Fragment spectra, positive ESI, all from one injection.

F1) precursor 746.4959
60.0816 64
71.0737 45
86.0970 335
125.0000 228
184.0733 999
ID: No annotation. Collision energy 27.5.

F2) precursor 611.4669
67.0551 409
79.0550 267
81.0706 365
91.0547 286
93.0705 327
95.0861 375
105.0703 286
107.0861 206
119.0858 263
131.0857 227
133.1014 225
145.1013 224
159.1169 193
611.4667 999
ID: Fragment formulas: 95.0861 C7H11+, 81.0706 C6H9+, 67.0551 C5H7+. Ion formula C39H63O5+; adduct and structure open. Estimated probability 0.99. Collision energy 27.5.

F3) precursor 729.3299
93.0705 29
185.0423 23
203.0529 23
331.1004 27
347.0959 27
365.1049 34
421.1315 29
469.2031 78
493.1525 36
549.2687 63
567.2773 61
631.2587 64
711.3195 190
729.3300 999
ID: Main product ions: 711.3195 C33H52NaO15+, 567.2773 C27H44NaO11+, 549.2687 C27H42NaO10+, 493.1525 C18H30NaO14+, 365.1049 C12H22NaO11+, 93.0705 C7H9+. C33H54NaO16+; most likely C33H54O16 as [M+Na]+. No structure assigned. Estimated probability 0.97. Collision energy 27.5.

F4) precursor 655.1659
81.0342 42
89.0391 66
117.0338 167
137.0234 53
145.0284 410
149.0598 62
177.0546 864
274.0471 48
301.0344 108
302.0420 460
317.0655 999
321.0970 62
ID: Ion formula C32H31O15+; adduct and structure open. Estimated probability 1.00. Collision energy 27.5.

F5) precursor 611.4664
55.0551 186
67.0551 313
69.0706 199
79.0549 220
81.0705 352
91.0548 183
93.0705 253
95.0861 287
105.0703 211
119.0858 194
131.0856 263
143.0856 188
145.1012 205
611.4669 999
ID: Fragment formulas: 95.0861 C7H11+, 81.0705 C6H9+, 67.0551 C5H7+. Ion formula C39H63O5+; adduct and structure open. Estimated probability 0.99. Collision energy 27.5.

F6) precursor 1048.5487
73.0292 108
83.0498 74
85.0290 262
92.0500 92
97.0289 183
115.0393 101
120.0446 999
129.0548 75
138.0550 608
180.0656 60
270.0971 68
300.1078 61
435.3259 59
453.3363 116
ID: Fragments: 138.0550 C7H8NO2+, 120.0446 C7H6NO+. Ion formula C54H82NO19+; adduct and structure open. Estimated probability 0.94. Collision energy 27.5.

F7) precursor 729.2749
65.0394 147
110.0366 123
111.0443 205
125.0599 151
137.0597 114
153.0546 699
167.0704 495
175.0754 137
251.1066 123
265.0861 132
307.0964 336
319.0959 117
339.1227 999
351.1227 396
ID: Fragment formulas: 351.1227 C21H19O5+, 339.1227 C20H19O5+, 167.0704 C9H11O3+, 153.0546 C8H9O3+. Ion formula C37H45O15+; adduct and structure open. Estimated probability 0.92. Collision energy 27.5.

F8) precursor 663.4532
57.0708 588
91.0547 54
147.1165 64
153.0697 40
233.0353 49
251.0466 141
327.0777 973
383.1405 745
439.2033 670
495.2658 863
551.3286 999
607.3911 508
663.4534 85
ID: No annotation. Collision energy 27.5.

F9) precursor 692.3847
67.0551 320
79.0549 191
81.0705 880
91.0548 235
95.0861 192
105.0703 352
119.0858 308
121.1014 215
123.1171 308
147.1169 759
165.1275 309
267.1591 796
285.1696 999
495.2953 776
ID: Main product ions: 285.1696 C15H25O5+, 267.1591 C15H23O4+, 81.0705 C6H9+. C33H58NO14+; most likely C33H54O14 as [M+NH4]+. No structure assigned. Estimated probability 0.98. Collision energy 27.5.

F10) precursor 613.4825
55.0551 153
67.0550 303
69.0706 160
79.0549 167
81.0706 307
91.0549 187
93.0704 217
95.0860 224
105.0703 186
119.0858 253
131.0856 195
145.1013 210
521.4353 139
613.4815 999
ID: Assigned ions: 119.0858 C9H11+, 81.0706 C6H9+, 67.0550 C5H7+. C39H65O5+; most likely C39H64O5 as [M+H]+. No structure assigned. Class: Glycerolipids. Estimated probability 0.96. Collision energy 27.5.

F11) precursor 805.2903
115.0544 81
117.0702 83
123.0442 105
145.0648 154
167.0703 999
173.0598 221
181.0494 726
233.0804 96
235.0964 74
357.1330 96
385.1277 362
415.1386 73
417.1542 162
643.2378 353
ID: Fragment formulas: 181.0494 C9H9O4+, 167.0703 C9H11O3+. Ion formula C39H49O18+; adduct and structure open. Class: Lignan glycosides. Estimated probability 0.94. Collision energy 27.5.

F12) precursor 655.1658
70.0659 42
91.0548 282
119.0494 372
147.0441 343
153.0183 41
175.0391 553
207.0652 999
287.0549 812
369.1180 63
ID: Main product ions: 287.0549 C15H11O6+, 207.0652 C11H11O4+, 175.0391 C10H7O3+, 147.0441 C9H7O2+, 119.0494 C8H7O+, 91.0548 C7H7+. C32H31O15+; most likely C32H30O15 as [M+H]+. No structure assigned. Estimated probability 0.96. Collision energy 27.5.
Ranked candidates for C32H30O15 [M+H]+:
- COc1cc(C=CC(=O)OCC2OC(Oc3cc(O)c4c(=O)cc(-c5ccc(O)c(O)c5)oc4c3)C(O)C(O)C2O)cc(OC)c1O (in silico), p=14%
- COc1cc(C=CC(=O)OC2C(CO)OC(Oc3cc4c(O)cc(=O)cc-4oc3-c3ccc(O)c(O)c3)C(O)C2O)cc(OC)c1O, p=5%
- COc1cc(C=CC(=O)OCC2OC(Oc3cc4c(=O)cc(O)cc-4oc3-c3ccc(O)c(O)c3)C(O)C(O)C2O)cc(OC)c1O (in silico), p=5%
- COc1cc(C=CC(=O)OCC2OC(Oc3cc4oc(-c5ccc(O)cc5)cc(=O)c4c(O)c3O)C(O)C(O)C2O)cc(OC)c1O (in silico), p=3%
- not listed, p=73%

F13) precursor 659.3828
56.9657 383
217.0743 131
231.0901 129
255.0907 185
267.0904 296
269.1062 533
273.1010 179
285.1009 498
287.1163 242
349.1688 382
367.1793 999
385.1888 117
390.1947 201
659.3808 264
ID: No confident match or formula. Collision energy 27.5.

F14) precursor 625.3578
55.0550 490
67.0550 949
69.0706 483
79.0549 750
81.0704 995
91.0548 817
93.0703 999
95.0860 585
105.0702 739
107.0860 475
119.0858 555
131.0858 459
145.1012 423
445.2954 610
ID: Assigned ions: 93.0703 C7H9+, 81.0704 C6H9+, 67.0550 C5H7+. Ion formula C33H53O11+; adduct and structure open. Estimated probability 0.99. Collision energy 27.5.

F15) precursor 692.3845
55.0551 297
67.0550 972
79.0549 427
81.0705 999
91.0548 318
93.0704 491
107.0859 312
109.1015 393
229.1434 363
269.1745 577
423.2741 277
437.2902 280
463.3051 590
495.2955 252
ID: Fragment formulas: 463.3051 C27H43O6+, 81.0705 C6H9+, 67.0550 C5H7+. C33H58NO14+; most likely C33H54O14 as [M+NH4]+. No structure assigned. Estimated probability 0.95. Collision energy 27.5.

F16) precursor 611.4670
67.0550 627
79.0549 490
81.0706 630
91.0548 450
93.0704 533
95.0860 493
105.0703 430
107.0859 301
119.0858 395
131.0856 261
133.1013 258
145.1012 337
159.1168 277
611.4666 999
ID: Fragments: 93.0704 C7H9+, 81.0706 C6H9+, 67.0550 C5H7+. Ion formula C39H63O5+; adduct and structure open. Estimated probability 0.99. Collision energy 27.5.

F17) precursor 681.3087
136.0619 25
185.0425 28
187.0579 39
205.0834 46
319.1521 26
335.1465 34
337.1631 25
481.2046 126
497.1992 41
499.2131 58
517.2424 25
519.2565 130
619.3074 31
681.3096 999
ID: Assigned ions: 519.2565 C26H40NaO9+, 481.2046 C22H34NaO10+. C32H50NaO14+; most likely C32H50O14 as [M+Na]+. No structure assigned. Estimated probability 0.96. Collision energy 27.5.

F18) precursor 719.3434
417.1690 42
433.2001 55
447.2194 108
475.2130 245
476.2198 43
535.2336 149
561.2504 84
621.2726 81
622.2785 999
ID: No confident match or formula. Collision energy 27.5.

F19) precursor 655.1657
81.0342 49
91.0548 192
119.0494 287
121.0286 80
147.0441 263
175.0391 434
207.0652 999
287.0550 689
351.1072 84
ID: Fragments: 287.0550 C15H11O6+, 207.0652 C11H11O4+, 175.0391 C10H7O3+, 119.0494 C8H7O+. Ion formula C32H31O15+; adduct and structure open. Estimated probability 1.00. Collision energy 27.5.

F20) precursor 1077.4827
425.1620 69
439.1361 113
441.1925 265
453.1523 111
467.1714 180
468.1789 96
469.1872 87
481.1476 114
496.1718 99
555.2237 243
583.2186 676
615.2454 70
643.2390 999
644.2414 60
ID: Unassigned. Collision energy 27.5.

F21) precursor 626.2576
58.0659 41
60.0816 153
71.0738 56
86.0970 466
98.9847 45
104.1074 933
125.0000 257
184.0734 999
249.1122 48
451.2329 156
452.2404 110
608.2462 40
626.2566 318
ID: No annotation. Collision energy 27.5.

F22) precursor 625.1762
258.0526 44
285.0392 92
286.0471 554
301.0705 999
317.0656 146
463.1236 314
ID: Fragment formulas: 463.1236 C22H23O11+, 301.0705 C16H13O6+. Ion formula C28H33O16+; adduct and structure open. Estimated probability 1.00. Collision energy 27.5.

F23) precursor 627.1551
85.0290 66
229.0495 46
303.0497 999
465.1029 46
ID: Peaks explained: 303.0497 C15H11O7+, 229.0495 C13H9O4+, 85.0290 C4H5O2+. [M+H]+ of Quercetin 3-O-sophoroside (C27H30O17); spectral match. c12c(O)cc(O)cc1oc(-c1ccc(O)c(O)c1)c(OC1OC(CO)C(O)C(O)C1OC1OC(CO)C(O)C(O)C1O)c2=O Could also be Quercetin 3-gentiobioside (O=c1c(OC2OC(COC3OC(CO)C(O)C(O)C3O)C(O)C(O)C2O)c(-c2ccc(O)c(O)c2)oc2cc(O)cc(O)c12). Collision energy 27.5.

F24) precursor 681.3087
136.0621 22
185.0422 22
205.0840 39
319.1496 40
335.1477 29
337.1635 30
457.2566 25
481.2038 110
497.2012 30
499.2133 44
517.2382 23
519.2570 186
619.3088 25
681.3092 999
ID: Main product ions: 519.2570 C26H40NaO9+, 481.2038 C22H34NaO10+, 205.0840 C10H14NaO3+. C32H50NaO14+; most likely C32H50O14 as [M+Na]+. No structure assigned. Estimated probability 0.96. Collision energy 27.5.

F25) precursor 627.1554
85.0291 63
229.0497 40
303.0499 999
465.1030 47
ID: Assigned ions: 465.1030 C21H21O12+, 303.0499 C15H11O7+, 229.0497 C13H9O4+, 85.0291 C4H5O2+. [M+H]+ of C27H30O17: Quercetin 3-O-sophoroside, O=c1c(OC2OC(CO)C(O)C(O)C2OC2OC(CO)C(O)C(O)C2O)c(-c2ccc(O)c(O)c2)oc2cc(O)cc(O)c12, or an isomer much like it. Class: Flavonoids. Estimated probability 0.96. Collision energy 27.5.
Ranked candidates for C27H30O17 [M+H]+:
- q-Gal-glu, O=c1c(OC2OC(CO)C(O)C(O)C2O)c(-c2ccc(O)c(O)c2)oc2cc(OC3OC(CO)C(O)C(O)C3O)cc(O)c12, p=24%
- Quercetin 3-gentiobioside, O=c1c(OC2OC(COC3OC(CO)C(O)C(O)C3O)C(O)C(O)C2O)c(-c2ccc(O)c(O)c2)oc2cc(O)cc(O)c12, p=7%
- Quercetin 3-O-sophoroside, O=c1c(OC2OC(CO)C(O)C(O)C2OC2OC(CO)C(O)C(O)C2O)c(-c2ccc(O)c(O)c2)oc2cc(O)cc(O)c12, p=7%
- Quercetin-3,4'-O-di-beta-glucoside, O=c1c(OC2OC(CO)C(O)C(O)C2O)c(-c2ccc(OC3OC(CO)C(O)C(O)C3O)c(O)c2)oc2cc(O)cc(O)c12, p=4%
- Quercetin 3-beta-laminaribioside, O=c1c(OC2OC(CO)C(O)C(OC3OC(CO)C(O)C(O)C3O)C2O)c(-c2ccc(O)c(O)c2)oc2cc(O)cc(O)c12, p=4%
- not listed, p=54%

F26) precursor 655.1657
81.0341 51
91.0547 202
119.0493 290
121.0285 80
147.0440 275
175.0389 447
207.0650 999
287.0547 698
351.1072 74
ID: Main product ions: 287.0547 C15H11O6+, 207.0650 C11H11O4+, 175.0389 C10H7O3+, 147.0440 C9H7O2+, 119.0493 C8H7O+, 91.0547 C7H7+. Ion formula C32H31O15+; adduct and structure open. Estimated probability 1.00. Collision energy 27.5.

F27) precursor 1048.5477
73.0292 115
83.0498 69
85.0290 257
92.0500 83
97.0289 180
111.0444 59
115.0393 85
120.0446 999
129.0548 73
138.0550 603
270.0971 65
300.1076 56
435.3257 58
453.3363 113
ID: Fragments: 138.0550 C7H8NO2+, 120.0446 C7H6NO+. Ion formula C54H82NO19+; adduct and structure open. Estimated probability 0.94. Collision energy 27.5.

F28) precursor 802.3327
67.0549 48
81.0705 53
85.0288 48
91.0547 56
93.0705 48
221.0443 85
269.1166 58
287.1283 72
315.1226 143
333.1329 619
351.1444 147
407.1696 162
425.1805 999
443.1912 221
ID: Unknown. Collision energy 27.5.

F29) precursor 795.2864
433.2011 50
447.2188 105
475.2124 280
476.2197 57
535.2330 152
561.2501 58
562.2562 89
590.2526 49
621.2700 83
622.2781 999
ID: Unknown. Collision energy 27.5.

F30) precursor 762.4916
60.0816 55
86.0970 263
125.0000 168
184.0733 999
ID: Unassigned. Collision energy 27.5.

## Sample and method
Source given for the study: Albizia julibrissin
MS platform: Q Exactive
Study: Reference metabolome of Albizia julibrissin, several tissues, redundant spectra removed
